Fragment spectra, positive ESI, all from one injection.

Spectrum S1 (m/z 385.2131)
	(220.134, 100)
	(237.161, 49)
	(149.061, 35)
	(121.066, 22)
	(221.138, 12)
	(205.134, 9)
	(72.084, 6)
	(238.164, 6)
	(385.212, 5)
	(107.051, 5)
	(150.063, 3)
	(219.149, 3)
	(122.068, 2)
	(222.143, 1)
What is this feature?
Composition C22H29N2O4+; not identified further. (p = 0.99). It comes off at 260 s.

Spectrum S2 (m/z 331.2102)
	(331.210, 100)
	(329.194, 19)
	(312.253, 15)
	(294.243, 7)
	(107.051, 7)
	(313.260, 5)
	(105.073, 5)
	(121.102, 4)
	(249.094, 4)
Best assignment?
Unassigned. It comes off at 262 s.

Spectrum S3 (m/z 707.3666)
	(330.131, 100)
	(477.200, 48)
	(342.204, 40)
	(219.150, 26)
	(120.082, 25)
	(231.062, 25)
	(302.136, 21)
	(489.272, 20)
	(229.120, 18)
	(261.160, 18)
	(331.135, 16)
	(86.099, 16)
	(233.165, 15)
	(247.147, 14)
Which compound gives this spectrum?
Likely formula C33H50N6O11 ([M+H]+, ion C33H51N6O11+). (p = 0.92). It comes off at 264 s.

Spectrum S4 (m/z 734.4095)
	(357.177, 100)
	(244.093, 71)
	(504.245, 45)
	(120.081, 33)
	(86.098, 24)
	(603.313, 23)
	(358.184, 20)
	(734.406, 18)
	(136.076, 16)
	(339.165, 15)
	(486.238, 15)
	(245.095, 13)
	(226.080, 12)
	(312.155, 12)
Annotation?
Likely formula C35H55N7O10 ([M+H]+, ion C35H56N7O10+). (p = 0.96). It comes off at 271 s.

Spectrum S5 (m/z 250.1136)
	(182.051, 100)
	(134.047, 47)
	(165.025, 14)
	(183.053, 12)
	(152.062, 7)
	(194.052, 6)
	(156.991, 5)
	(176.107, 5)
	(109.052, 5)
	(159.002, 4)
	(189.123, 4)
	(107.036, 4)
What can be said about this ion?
Likely formula C11H15N5S ([M+H]+, ion C11H16N5S+). (p = 0.97). It comes off at 297 s.
Ranked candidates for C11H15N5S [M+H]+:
- N-(3-methylbut-2-enyl)-2-methylsulfanyl-7H-purin-6-amine, CSc1nc(NCC=C(C)C)c2[nH]cnc2n1 (0.34)
- not listed (0.66)

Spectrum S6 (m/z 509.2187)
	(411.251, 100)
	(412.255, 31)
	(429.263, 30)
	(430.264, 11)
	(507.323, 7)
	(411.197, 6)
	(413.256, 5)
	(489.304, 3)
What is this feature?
Peaks explained: 429.263 C24H38NaO5+, 411.251 C24H36NaO4+. Likely formula C24H38O8S ([M+Na]+, ion C24H38NaO8S+). (p = 0.99). It comes off at 299 s.
Ranked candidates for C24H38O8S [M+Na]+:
- CC(CCC(=O)O)C1CCC2C3C(O)CC4CC(OS(=O)(=O)O)CCC4(C)C3CC(=O)C12C (in silico) (0.13)
- CC(CCC(=O)O)C1CCC2C3C(OS(=O)(=O)O)CC4CC(=O)CCC4(C)C3CC(O)C12C (0.13)
- CC(CCC(=O)O)C1CCC2C3C(=O)CC4CC(O)CCC4(C)C3CC(OS(=O)(=O)O)C12C (in silico) (0.03)
- not listed (0.71)

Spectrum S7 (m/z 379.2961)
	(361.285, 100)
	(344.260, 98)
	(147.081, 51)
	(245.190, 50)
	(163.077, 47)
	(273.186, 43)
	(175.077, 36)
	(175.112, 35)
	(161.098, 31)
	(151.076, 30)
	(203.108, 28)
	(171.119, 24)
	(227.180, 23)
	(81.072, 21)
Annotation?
Fragment formulas: 361.285 C22H37N2O2+, 344.260 C22H34NO2+, 245.190 C12H25N2O3+, 175.077 C11H11O2+, 163.077 C10H11O2+, 147.081 C10H11O+. Likely formula C22H38N2O3 ([M+H]+, ion C22H39N2O3+). (p = 0.83). It comes off at 317 s.

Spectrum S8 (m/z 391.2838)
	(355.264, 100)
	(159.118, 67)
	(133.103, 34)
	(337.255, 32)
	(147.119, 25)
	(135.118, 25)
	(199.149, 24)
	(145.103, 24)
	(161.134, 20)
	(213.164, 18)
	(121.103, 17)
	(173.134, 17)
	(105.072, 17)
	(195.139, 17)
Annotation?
Assigned ions: 355.264 C24H35O2+, 159.118 C12H15+, 133.103 C10H13+. Likely formula C24H38O4 ([M+H]+, ion C24H39O4+). (p = 0.80). It comes off at 321 s.
Ranked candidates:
- CC(CCC(=O)O)C1CCC2C3CC(=O)C4CC(O)CCC4(C)C3CCC12C as [M+H]+ (0.16)
- 3beta,7beta-Dihydroxychol-5-en-24-oic Acid, CC(CCC(=O)O)C1CCC2C3C(O)C=C4CC(O)CCC4(C)C3CCC12C as [M+H]+ (0.06)
- Muricholic acid, CC(CCC(=O)O)C1CCC2C3C(O)C(O)C4CC(O)CCC4(C)C3CCC12C as [M+H-H2O]+ (0.04)
- 12alpha-hydroxy-3-oxo-5beta-cholan-24-oate, CC(CCC(=O)O)C1CCC2C3CCC4CC(=O)CCC4(C)C3CC(O)C12C as [M+H]+ (0.04)
- not listed (0.70)

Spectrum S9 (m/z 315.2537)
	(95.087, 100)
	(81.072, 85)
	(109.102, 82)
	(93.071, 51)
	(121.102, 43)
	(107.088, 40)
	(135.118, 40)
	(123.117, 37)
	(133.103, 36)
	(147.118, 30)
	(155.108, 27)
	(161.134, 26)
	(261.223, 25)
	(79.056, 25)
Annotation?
Peaks explained: 109.102 C8H13+, 95.087 C7H11+, 81.072 C6H9+. Likely formula C18H34O4 ([M+H]+, ion C18H35O4+). (p = 0.90). It comes off at 358 s.
Ranked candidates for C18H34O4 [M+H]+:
- 18-hydroxy-(9,10)-epoxy-octadecanoate, O=C(O)CCCCCCCC1OC1CCCCCCCCO (0.11)
- not listed (0.89)

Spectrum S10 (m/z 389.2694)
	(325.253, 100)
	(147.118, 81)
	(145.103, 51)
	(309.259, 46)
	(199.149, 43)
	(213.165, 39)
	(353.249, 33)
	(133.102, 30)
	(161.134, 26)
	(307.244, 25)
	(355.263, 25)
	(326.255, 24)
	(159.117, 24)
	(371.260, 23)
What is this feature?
Composition C24H37O4+; not identified further. Likely class: Steroids and steroid derivatives. (p = 1.00). It comes off at 368 s.

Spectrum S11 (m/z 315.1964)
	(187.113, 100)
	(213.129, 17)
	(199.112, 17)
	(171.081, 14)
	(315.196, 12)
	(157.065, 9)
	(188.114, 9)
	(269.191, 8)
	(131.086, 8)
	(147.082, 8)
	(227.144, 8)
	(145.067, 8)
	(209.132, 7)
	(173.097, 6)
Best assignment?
Fragment formulas: 213.129 C15H17O+, 199.112 C14H15O+, 187.113 C13H15O+. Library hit: 1,4a-dimethyl-9-oxo-7-propan-2-yl-3,4,10,10a-tetrahydro-2H-phenanthrene-1-carboxylic acid; C20H26O3; [M+H]+; C1CC(C)(C(=O)O)C2CC(=O)c3cc(C(C)C)ccc3C2(C)C1. It comes off at 402 s.

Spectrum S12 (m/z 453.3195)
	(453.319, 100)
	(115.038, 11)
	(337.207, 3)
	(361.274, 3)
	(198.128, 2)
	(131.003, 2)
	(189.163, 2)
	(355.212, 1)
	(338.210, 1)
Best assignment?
Assigned ions: 355.212 C17H32NaO6+, 115.038 C3H8NaO3+. Likely formula C24H46O6 ([M+Na]+, ion C24H46NaO6+). (p = 0.92). It comes off at 431 s.

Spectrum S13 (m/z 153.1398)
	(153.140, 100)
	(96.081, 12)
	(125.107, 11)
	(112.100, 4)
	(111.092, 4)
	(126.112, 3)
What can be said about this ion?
Fragment formulas: 125.107 C7H13N2+, 96.081 C6H10N+. Composition C9H17N2+; not identified further. (p = 1.00). It comes off at 700 s.

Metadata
Species: Mus musculus
Acquired on: maXis
Study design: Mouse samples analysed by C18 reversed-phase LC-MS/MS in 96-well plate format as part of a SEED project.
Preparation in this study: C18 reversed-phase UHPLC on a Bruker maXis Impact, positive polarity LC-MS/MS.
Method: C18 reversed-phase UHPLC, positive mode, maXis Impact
Project: SEED - select analysis files
